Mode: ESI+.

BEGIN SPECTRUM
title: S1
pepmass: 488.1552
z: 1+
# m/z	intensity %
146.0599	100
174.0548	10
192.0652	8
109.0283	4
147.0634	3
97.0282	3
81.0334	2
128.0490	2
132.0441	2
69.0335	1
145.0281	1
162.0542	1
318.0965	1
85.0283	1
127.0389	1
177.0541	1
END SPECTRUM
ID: Best ion formula, uncertain: C24H26NO10+. Estimated probability 0.74. CE 27.5.
Peaks: 192.0652 C10H10NO3+; 174.0548 C10H8NO2+; 146.0599 C9H8NO+

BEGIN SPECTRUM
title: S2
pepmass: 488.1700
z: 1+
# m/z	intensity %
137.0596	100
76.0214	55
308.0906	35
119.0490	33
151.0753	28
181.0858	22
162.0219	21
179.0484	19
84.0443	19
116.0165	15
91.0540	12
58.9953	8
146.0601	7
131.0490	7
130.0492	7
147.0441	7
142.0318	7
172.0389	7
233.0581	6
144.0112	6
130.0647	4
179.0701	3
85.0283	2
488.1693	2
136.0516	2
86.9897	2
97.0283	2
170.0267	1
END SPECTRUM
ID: Likely formula C20H29N3O9S ([M+H]+, ion C20H30N3O9S+). Likely class: Carboxylic acids and derivatives. Estimated probability 0.96. CE 27.5.
Peaks: 488.1693 precursor; 181.0858 C10H13O3+; 162.0219 C5H8NO3S+; 151.0753 C9H11O2+; 147.0441 C9H7O2+; 146.0601 C9H8NO+; 144.0112 C5H6NO2S+; 142.0318 C6H8NOS+; 137.0596 C8H9O2+; 131.0490 C9H7O+; 130.0647 C9H8N+; 130.0492 C5H8NO3+; 119.0490 C8H7O+; 116.0165 C4H6NOS+; 91.0540 C7H7+; 84.0443 C4H6NO+; 76.0214 C2H6NS+; 58.9953 C2H3S+
Structure candidates for C20H29N3O9S [M+H]+, most likely first: 0.18 COc1cc(C(CCO)SCC(NC(=O)CCC(N)C(=O)O)C(=O)NCC(=O)O)ccc1O (in silico); 0.06 COc1cc(CC(CO)SCC(NC(=O)CCC(N)C(=O)O)C(=O)NCC(=O)O)ccc1O; 0.76 other

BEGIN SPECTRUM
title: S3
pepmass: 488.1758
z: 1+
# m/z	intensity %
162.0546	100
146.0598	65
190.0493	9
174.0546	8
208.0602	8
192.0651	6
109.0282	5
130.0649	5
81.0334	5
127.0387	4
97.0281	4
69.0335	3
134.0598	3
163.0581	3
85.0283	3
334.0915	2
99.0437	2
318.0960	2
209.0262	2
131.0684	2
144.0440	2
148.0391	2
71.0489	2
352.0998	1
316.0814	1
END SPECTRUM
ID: Composition C21H30NO12+; not identified further. Estimated probability 0.94. CE 27.5.
Peaks: 208.0602 C10H10NO4+; 192.0651 C10H10NO3+; 190.0493 C10H8NO3+; 174.0546 C10H8NO2+; 162.0546 C9H8NO2+; 146.0598 C9H8NO+; 130.0649 C9H8N+; 127.0387 C6H7O3+; 109.0282 C6H5O2+; 97.0281 C5H5O2+; 81.0334 C5H5O+

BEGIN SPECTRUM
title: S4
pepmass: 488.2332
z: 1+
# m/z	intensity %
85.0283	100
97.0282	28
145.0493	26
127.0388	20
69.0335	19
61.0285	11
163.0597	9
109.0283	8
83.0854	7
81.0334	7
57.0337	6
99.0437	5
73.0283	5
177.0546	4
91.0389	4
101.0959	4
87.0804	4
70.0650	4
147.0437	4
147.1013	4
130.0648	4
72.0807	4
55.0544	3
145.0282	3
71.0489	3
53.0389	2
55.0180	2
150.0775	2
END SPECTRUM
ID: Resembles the [M+NH4]+ spectrum of Glucopyranoside, alpha-D-glucopyranosyl, 3-(2-methylpropanoate) (CC(C)C(=O)OC1C(O)C(CO)OC(OC2OC(CO)C(O)C(O)C2O)C1O, m/z 430.1919); the precursor differs by +C3H6O. Ion C19H38NO13+, neutral C19H34O13. Treat the relationship as a lead only. CE 27.5.
Peaks: 147.1013 C7H15O3+; 145.0493 C6H9O4+; 127.0388 C6H7O3+; 109.0283 C6H5O2+; 101.0959 C6H13O+; 99.0437 C5H7O2+; 97.0282 C5H5O2+; 85.0283 C4H5O2+; 81.0334 C5H5O+; 71.0489 C4H7O+; 69.0335 C4H5O+; 61.0285 C2H5O2+; 57.0337 C3H5O+; 53.0389 C4H5+

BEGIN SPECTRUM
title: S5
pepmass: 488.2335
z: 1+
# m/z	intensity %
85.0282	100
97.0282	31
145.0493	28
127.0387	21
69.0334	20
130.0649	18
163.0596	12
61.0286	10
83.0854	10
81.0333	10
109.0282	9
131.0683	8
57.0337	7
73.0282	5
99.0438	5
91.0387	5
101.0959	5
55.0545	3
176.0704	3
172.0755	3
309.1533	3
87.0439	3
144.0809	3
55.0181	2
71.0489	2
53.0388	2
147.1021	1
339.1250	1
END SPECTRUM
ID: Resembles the [M+NH4]+ spectrum of Glucopyranoside, alpha-D-glucopyranosyl, 3-(2-methylpropanoate) (CC(C)C(=O)OC1C(O)C(CO)OC(OC2OC(CO)C(O)C(O)C2O)C1O, m/z 430.1919); the precursor differs by +C3H6O. That gives C19H34O13 ([M+NH4]+). The formula is firmer than the structure. CE 27.5.
Peaks: 147.1021 C7H15O3+; 145.0493 C6H9O4+; 127.0387 C6H7O3+; 109.0282 C6H5O2+; 101.0959 C6H13O+; 99.0438 C5H7O2+; 97.0282 C5H5O2+; 85.0282 C4H5O2+; 81.0333 C5H5O+; 71.0489 C4H7O+; 69.0334 C4H5O+; 61.0286 C2H5O2+; 57.0337 C3H5O+; 53.0388 C4H5+

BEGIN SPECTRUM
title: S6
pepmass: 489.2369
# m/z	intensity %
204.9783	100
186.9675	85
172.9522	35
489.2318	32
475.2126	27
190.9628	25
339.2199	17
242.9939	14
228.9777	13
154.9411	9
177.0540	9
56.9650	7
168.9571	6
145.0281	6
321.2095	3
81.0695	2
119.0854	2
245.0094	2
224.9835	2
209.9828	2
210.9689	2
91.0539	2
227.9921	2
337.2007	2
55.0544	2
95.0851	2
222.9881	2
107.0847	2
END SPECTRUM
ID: Not annotated. CE 27.5.

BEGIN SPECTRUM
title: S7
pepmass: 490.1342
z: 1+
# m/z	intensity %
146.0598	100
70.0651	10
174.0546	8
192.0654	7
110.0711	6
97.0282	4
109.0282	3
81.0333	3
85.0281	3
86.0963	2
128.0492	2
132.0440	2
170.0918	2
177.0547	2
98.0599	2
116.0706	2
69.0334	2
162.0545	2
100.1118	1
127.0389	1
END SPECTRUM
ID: The ion is best explained as C23H24NO11+. CE 27.5.
Peaks: 192.0654 C10H10NO3+; 174.0546 C10H8NO2+; 97.0282 C5H5O2+

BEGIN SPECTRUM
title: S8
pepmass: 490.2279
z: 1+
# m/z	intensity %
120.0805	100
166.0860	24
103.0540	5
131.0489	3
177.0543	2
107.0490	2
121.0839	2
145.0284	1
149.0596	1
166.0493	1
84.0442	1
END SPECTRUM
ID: Formula only (level 4): ion C22H36NO11+; adduct uncertain. CE 27.5.
Peaks: 166.0860 C9H12NO2+; 103.0540 C8H7+

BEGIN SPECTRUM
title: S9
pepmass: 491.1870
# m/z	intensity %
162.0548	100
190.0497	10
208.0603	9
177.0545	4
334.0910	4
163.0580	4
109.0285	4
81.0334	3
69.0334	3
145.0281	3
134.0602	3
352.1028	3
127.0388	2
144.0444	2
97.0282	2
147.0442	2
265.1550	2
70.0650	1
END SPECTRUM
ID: Not annotated. CE 27.5.

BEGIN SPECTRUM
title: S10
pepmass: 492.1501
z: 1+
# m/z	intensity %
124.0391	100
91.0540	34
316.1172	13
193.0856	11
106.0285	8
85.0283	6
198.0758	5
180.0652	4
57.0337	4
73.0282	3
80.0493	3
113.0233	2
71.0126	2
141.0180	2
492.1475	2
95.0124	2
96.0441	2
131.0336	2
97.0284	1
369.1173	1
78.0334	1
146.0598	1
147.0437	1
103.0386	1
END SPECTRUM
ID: Composition C23H26NO11+; not identified further. Estimated probability 0.92. CE 27.5.
Peaks: 492.1475 precursor; 316.1172 C17H18NO5+; 198.0758 C9H12NO4+; 193.0856 C11H13O3+; 180.0652 C9H10NO3+; 124.0391 C6H6NO2+; 106.0285 C6H4NO+; 91.0540 C7H7+; 85.0283 C4H5O2+

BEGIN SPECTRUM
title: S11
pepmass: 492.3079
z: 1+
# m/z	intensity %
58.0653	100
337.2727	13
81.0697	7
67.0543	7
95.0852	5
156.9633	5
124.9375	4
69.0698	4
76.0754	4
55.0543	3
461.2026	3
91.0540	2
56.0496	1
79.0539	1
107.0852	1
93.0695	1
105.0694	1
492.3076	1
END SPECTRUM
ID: Likely formula C24H46NO7P ([M+H]+, ion C24H47NO7P+). Likely class: Glycerophospholipids. Estimated probability 0.94. CE 27.5.
Peaks: 492.3076 precursor; 337.2727 C21H37O3+; 95.0852 C7H11+; 81.0697 C6H9+; 67.0543 C5H7+; 58.0653 C3H8N+
Structure candidates for C24H46NO7P [M+H]+, most likely first: 0.16 CCCCCC=CCC=CCCCCCCCC(=O)OCC(O)COP(=O)(O)OCCNC (in silico); 0.06 CCCCCC=CCC=CCCCCCCCC(=O)OC(CO)COP(=O)(O)OCCNC (in silico); 0.78 other

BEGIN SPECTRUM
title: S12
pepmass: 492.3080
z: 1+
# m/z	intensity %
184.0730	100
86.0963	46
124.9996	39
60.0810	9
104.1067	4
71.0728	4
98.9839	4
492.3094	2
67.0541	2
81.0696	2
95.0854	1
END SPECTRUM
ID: lysophosphatidylcholine; LPC 16:2; C24H46NO7P; [M+H]+. Double-bond position and branching are not determined. CE 27.5.
Peaks: 492.3094 precursor; 184.0730 C5H15NO4P+; 124.9996 C2H6O4P+; 104.1067 C5H14NO+; 98.9839 H4O4P+; 86.0963 C5H12N+; 60.0810 C3H10N+

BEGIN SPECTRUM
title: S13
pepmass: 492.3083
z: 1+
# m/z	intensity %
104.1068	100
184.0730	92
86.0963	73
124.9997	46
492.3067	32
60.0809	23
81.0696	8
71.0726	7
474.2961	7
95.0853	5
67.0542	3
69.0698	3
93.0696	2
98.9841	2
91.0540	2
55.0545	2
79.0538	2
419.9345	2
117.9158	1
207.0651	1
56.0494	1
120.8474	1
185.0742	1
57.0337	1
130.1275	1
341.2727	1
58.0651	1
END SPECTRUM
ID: Lipid: LPC 16:2 (C24H46NO7P, [M+H]+). CE 27.5.
Peaks: 492.3067 precursor; 474.2961 C24H45NO6P+ (H2O lost); 184.0730 C5H15NO4P+; 124.9997 C2H6O4P+; 104.1068 C5H14NO+; 95.0853 C7H11+; 86.0963 C5H12N+; 81.0696 C6H9+; 60.0809 C3H10N+

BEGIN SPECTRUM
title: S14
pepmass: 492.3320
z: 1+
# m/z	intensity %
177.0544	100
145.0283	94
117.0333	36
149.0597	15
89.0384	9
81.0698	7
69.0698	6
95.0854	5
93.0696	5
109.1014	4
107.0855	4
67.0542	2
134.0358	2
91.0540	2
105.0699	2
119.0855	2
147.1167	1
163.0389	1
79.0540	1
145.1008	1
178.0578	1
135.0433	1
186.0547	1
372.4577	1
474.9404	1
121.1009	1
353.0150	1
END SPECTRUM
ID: Composition C28H46NO6+; not identified further. Estimated probability 0.96. CE 27.5.
Peaks: 177.0544 C10H9O3+; 149.0597 C9H9O2+; 145.0283 C9H5O2+; 117.0333 C8H5O+; 109.1014 C8H13+; 107.0855 C8H11+; 95.0854 C7H11+; 93.0696 C7H9+; 89.0384 C7H5+; 81.0698 C6H9+; 69.0698 C5H9+

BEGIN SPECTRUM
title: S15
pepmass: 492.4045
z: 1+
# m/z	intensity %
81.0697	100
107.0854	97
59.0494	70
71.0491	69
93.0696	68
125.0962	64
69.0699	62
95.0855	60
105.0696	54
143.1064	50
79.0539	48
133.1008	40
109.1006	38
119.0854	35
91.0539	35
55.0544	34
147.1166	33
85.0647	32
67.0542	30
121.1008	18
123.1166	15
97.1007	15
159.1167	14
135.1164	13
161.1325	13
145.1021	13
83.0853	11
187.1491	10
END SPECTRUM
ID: Likely formula C30H50O4 ([M+NH4]+, ion C30H54NO4+). Estimated probability 0.92. CE 27.5.
Peaks: 161.1325 C12H17+; 159.1167 C12H15+; 147.1166 C11H15+; 143.1064 C8H15O2+; 135.1164 C10H15+; 133.1008 C10H13+; 125.0962 C8H13O+; 123.1166 C9H15+; 121.1008 C9H13+; 119.0854 C9H11+; 109.1006 C8H13+; 107.0854 C8H11+; 105.0696 C8H9+; 97.1007 C7H13+; 95.0855 C7H11+; 93.0696 C7H9+; 91.0539 C7H7+; 85.0647 C5H9O+; 83.0853 C6H11+; 81.0697 C6H9+; 79.0539 C6H7+; 71.0491 C4H7O+; 69.0699 C5H9+; 67.0542 C5H7+; 59.0494 C3H7O+; 55.0544 C4H7+

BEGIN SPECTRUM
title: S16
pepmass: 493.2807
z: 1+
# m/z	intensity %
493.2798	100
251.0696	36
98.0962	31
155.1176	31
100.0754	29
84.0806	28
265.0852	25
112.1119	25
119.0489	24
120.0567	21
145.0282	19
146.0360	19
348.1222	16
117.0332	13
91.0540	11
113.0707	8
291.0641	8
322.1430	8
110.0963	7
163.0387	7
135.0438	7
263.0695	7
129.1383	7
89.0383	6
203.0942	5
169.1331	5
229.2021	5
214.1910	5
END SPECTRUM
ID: Likely formula C28H36N4O4 ([M+H]+, ion C28H37N4O4+). Estimated probability 0.96. CE 27.5.
Peaks: 493.2798 precursor; 348.1222 C21H18NO4+; 322.1430 C20H20NO3+; 291.0641 C18H11O4+; 265.0852 C17H13O3+; 263.0695 C17H11O3+; 251.0696 C16H11O3+; 229.2021 C11H25N4O+; 214.1910 C11H24N3O+; 203.0942 C12H13NO2+•; 169.1331 C9H17N2O+; 163.0387 C9H7O3+; 155.1176 C8H15N2O+; 146.0360 C9H6O2+•; 145.0282 C9H5O2+; 135.0438 C8H7O2+; 129.1383 C7H17N2+; 120.0567 C8H8O+•; 119.0489 C8H7O+; 117.0332 C8H5O+; 113.0707 C5H9N2O+; 112.1119 C7H14N+; 110.0963 C7H12N+; 100.0754 C5H10NO+; 98.0962 C6H12N+; 91.0540 C7H7+; 89.0383 C7H5+; 84.0806 C5H10N+
Structure candidates for C28H36N4O4 [M+H]+, most likely first: 0.28 O=C1C2c3cc(ccc3OC2c2ccc(O)cc2)C2CC(O)=NCCCN1CCCCNCCCN2; 0.17 O=C1CC2NCCCNCCCCN(CCCN1)C(=O)C=Cc1ccc(O)c(c1)Oc1ccc2cc1; 0.05 O=C1CC2NCCCCNCCCN(CCCN1)C(=O)C1c3cc2ccc3OC1c1ccc(O)cc1; 0.04 O=C1CC2NCCCNCCCCN(CCCN1)C(=O)C1c3c(cccc32)OC1c1ccc(O)cc1; 0.46 other

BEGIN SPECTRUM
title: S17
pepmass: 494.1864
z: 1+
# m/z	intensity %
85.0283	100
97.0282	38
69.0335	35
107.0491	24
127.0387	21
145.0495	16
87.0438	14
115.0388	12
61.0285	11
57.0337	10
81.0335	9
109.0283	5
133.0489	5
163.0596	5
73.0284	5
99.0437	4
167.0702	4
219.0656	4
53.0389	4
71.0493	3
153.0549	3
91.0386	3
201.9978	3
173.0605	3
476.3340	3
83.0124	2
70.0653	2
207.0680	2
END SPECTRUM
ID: Likely formula C20H28O13 ([M+NH4]+, ion C20H32NO13+). Likely class: Organooxygen compounds. Estimated probability 0.98. CE 27.5.
Peaks: 163.0596 C6H11O5+; 145.0495 C6H9O4+; 133.0489 C5H9O4+; 127.0387 C6H7O3+; 115.0388 C5H7O3+; 109.0283 C6H5O2+; 107.0491 C7H7O+; 97.0282 C5H5O2+; 87.0438 C4H7O2+; 85.0283 C4H5O2+; 81.0335 C5H5O+; 73.0284 C3H5O2+; 69.0335 C4H5O+; 61.0285 C2H5O2+; 57.0337 C3H5O+

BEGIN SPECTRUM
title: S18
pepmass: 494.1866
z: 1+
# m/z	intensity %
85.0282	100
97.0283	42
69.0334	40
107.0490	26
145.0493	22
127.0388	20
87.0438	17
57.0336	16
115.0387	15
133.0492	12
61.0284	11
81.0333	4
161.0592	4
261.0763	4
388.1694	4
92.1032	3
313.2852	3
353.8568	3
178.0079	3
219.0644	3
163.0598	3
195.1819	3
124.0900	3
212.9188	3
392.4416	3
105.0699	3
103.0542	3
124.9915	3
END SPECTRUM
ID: Likely formula C20H28O13 ([M+NH4]+, ion C20H32NO13+). Estimated probability 0.96. CE 27.5.
Peaks: 161.0592 C10H9O2+; 145.0493 C6H9O4+; 133.0492 C5H9O4+; 127.0388 C6H7O3+; 115.0387 C5H7O3+; 107.0490 C7H7O+; 97.0283 C5H5O2+; 87.0438 C4H7O2+; 85.0282 C4H5O2+; 81.0333 C5H5O+; 69.0334 C4H5O+; 61.0284 C2H5O2+; 57.0336 C3H5O+

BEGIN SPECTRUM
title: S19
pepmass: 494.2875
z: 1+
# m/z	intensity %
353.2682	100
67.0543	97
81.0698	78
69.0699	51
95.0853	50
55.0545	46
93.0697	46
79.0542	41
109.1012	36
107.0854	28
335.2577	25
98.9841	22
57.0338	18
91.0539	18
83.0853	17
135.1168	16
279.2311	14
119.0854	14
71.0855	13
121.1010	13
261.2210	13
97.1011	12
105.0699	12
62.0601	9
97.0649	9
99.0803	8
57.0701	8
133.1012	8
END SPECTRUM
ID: Composition C23H45NO8P+; not identified further. Likely class: Glycerophospholipids. Estimated probability 1.00. CE 27.5.
Peaks: 353.2682 C21H37O4+; 335.2577 C21H35O3+; 279.2311 C18H31O2+; 261.2210 C18H29O+; 135.1168 C10H15+; 133.1012 C10H13+; 121.1010 C9H13+; 119.0854 C9H11+; 109.1012 C8H13+; 107.0854 C8H11+; 105.0699 C8H9+; 99.0803 C6H11O+; 98.9841 H4O4P+; 97.1011 C7H13+; 97.0649 C6H9O+; 95.0853 C7H11+; 93.0697 C7H9+; 91.0539 C7H7+; 83.0853 C6H11+; 81.0698 C6H9+; 79.0542 C6H7+; 71.0855 C5H11+; 69.0699 C5H9+; 67.0543 C5H7+; 62.0601 C2H8NO+; 57.0701 C4H9+; 57.0338 C3H5O+; 55.0545 C4H7+

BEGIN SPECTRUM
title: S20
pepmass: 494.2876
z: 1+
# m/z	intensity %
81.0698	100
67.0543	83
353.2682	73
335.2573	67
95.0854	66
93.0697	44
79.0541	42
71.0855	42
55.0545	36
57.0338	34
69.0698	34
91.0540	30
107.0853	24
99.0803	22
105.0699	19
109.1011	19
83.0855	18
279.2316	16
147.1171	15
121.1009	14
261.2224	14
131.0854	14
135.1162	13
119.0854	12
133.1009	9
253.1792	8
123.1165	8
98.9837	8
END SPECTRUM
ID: Composition C23H45NO8P+; not identified further. Estimated probability 1.00. CE 27.5.
Peaks: 353.2682 C21H37O4+; 335.2573 C21H35O3+; 279.2316 C18H31O2+; 253.1792 C15H25O3+; 147.1171 C11H15+; 135.1162 C10H15+; 133.1009 C10H13+; 131.0854 C10H11+; 123.1165 C9H15+; 121.1009 C9H13+; 119.0854 C9H11+; 109.1011 C8H13+; 107.0853 C8H11+; 105.0699 C8H9+; 99.0803 C6H11O+; 98.9837 H4O4P+; 95.0854 C7H11+; 93.0697 C7H9+; 91.0540 C7H7+; 83.0855 C6H11+; 81.0698 C6H9+; 79.0541 C6H7+; 71.0855 C5H11+; 69.0698 C5H9+; 67.0543 C5H7+; 57.0338 C3H5O+; 55.0545 C4H7+

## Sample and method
Species named by the depositors: Zea mays
MS platform: Q Exactive
Data set: Reference metabolome of Zea mays, several tissues, redundant spectra removed
